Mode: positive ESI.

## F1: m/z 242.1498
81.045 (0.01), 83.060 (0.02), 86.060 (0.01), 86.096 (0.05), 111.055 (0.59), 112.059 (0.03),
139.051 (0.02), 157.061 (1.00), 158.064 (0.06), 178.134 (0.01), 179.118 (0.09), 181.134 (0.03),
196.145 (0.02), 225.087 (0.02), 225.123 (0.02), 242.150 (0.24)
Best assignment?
The ion is C11H20N3O3+. Possibly formed in the source. It comes off at 0.3 min.
Fragment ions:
86.096 = C5H12N+ (loss of C6H8N2O3)
111.055 = C5H7N2O+ (loss of C6H13NO2)
157.061 = C6H9N2O3+ (loss of C5H11N)
179.118 = C10H15N2O+ (loss of CH5NO2)
242.150 = precursor

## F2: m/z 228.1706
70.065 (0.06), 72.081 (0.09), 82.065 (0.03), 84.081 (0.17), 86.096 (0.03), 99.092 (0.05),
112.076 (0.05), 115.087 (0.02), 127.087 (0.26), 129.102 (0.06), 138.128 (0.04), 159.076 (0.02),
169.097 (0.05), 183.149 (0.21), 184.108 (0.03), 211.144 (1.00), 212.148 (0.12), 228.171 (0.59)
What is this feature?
The ion is C11H22N3O2+. It comes off at 0.4 min.
Fragment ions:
70.065 = C4H8N+ (loss of C7H14N2O2)
72.081 = C4H10N+ (loss of C7H12N2O2)
84.081 = C5H10N+ (loss of C6H12N2O2)
99.092 = C5H11N2+ (loss of C6H11NO2)
112.076 = C6H10NO+ (loss of C5H12N2O)
127.087 = C6H11N2O+ (loss of C5H11NO)
129.102 = C6H13N2O+ (loss of C5H9NO)
169.097 = C8H13N2O2+ (loss of C3H9N)
183.149 = C10H19N2O+ (loss of CH3NO)
211.144 = C11H19N2O2+ (loss of NH3)
228.171 = precursor
Structure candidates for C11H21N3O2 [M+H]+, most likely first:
3-(4-aminobutyl)-6-propan-2-ylpiperazine-2,5-dione, CC(C)C1NC(=O)C(CCCCN)NC1=O (in silico), p=0.10
none of these, p=0.90

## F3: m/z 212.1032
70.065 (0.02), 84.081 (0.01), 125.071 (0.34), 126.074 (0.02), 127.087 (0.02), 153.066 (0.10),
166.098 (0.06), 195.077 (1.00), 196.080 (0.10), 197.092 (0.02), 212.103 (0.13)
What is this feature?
Ion C9H14N3O3+, likely [M+H]+ of C9H13N3O3; structure open. Likely class: Carboxylic acids and derivatives. It comes off at 0.4 min.
Fragment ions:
125.071 = C6H9N2O+ (loss of C3H5NO2)
153.066 = C7H9N2O2+ (loss of C2H5NO)
166.098 = C8H12N3O+ (loss of CH2O2)
195.077 = C9H11N2O3+ (loss of NH3)
212.103 = precursor
Structure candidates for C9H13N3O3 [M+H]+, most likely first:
NC(=O)CC1NC(=O)C2CCCN2C1=O (in silico), p=0.21
none of these, p=0.79

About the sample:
Sample origin: Clostridium sordelli
Instrument: Q Exactive
Preparation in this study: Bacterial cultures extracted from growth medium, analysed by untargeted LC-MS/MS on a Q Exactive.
This injection: treatment: bile acids added; strain: G001950115 | Paraclostridium sordellii A032; time: 72 h; material: bacterial culture
Data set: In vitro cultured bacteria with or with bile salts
Keywords: Bile acids, Mono-culture
